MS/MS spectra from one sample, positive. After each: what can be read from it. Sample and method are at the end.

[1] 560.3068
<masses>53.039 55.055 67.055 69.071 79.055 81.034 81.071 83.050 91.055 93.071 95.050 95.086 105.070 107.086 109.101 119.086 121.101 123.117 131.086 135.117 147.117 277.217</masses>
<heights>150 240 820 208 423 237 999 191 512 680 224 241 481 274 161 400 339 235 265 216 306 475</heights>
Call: Likely formula C27H42O11 ([M+NH4]+, ion C27H46NO11+). Likely class: Fatty Acyls. Collision energy 27.5.
Fragment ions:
- 277.217 C18H29O2+
- 147.117 C11H15+
- 135.117 C10H15+
- 131.086 C10H11+
- 123.117 C9H15+
- 121.101 C9H13+
- 119.086 C9H11+
- 109.101 C8H13+
- 107.086 C8H11+
- 105.070 C8H9+
- 95.086 C7H11+
- 95.050 C6H7O+
- 93.071 C7H9+
- 91.055 C7H7+
- 83.050 C5H7O+
- 81.071 C6H9+
- 81.034 C5H5O+
- 79.055 C6H7+
- 69.071 C5H9+
- 67.055 C5H7+
- 55.055 C4H7+
- 53.039 C4H5+

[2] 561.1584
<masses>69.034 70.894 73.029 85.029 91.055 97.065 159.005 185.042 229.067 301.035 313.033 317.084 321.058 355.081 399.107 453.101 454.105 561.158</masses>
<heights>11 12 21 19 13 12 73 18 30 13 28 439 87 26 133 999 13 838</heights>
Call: Likely formula C25H30O13 ([M+Na]+, ion C25H30NaO13+). Collision energy 27.5.
Fragment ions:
- 561.158 precursor
- 453.101 C18H22NaO12+
- 399.107 C21H19O8+
- 321.058 C13H14NaO8+
- 317.084 C11H18NaO9+
- 159.005 C7H4NaO3+

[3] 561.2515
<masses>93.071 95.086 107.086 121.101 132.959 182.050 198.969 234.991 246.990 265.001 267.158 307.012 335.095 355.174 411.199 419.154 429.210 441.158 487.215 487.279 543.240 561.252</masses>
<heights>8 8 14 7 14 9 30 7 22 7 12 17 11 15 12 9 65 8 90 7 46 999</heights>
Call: Likely formula C24H42O13 ([M+Na]+, ion C24H42NaO13+). Collision energy 27.5.
Fragment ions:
- 561.252 precursor
- 487.215 C21H36NaO11+
- 441.158 C15H30NaO13+
- 429.210 C19H34NaO9+
- 419.154 C16H28NaO11+
- 411.199 C19H32NaO8+
- 355.174 C16H28NaO7+
- 335.095 C11H20NaO10+
- 121.101 C9H13+
- 107.086 C8H11+
- 95.086 C7H11+
- 93.071 C7H9+

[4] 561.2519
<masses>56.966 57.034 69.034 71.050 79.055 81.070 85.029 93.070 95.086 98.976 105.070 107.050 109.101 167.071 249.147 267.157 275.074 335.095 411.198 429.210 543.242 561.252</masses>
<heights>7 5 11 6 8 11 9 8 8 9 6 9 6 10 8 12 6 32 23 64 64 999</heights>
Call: Likely formula C24H42O13 ([M+Na]+, ion C24H42NaO13+). Collision energy 27.5.
Fragment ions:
- 561.252 precursor
- 543.242 C24H40NaO12+
- 429.210 C19H34NaO9+
- 335.095 C11H20NaO10+
- 275.074 C9H16NaO8+
- 267.157 C13H24NaO4+
- 249.147 C13H22NaO3+
- 167.071 C9H11O3+
- 109.101 C8H13+
- 107.050 C7H7O+
- 105.070 C8H9+
- 95.086 C7H11+
- 93.070 C7H9+
- 85.029 C4H5O2+
- 81.070 C6H9+
- 79.055 C6H7+
- 71.050 C4H7O+
- 69.034 C4H5O+
- 57.034 C3H5O+

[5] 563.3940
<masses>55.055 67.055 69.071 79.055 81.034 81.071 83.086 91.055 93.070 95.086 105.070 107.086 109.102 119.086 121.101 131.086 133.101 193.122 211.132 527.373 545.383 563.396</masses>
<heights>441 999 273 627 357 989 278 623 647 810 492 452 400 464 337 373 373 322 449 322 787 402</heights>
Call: Composition C33H55O7+; not identified further. Collision energy 27.5.
Fragment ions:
- 563.396 precursor
- 545.383 C33H53O6+
- 527.373 C33H51O5+
- 193.122 C12H17O2+
- 133.101 C10H13+
- 131.086 C10H11+
- 121.101 C9H13+
- 119.086 C9H11+
- 109.102 C8H13+
- 107.086 C8H11+
- 105.070 C8H9+
- 95.086 C7H11+
- 93.070 C7H9+
- 91.055 C7H7+
- 83.086 C6H11+
- 81.071 C6H9+
- 81.034 C5H5O+
- 79.055 C6H7+
- 69.071 C5H9+
- 67.055 C5H7+
- 55.055 C4H7+

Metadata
Organism listed for the study: Ilex latifolia
Instrument: Q Exactive
Project: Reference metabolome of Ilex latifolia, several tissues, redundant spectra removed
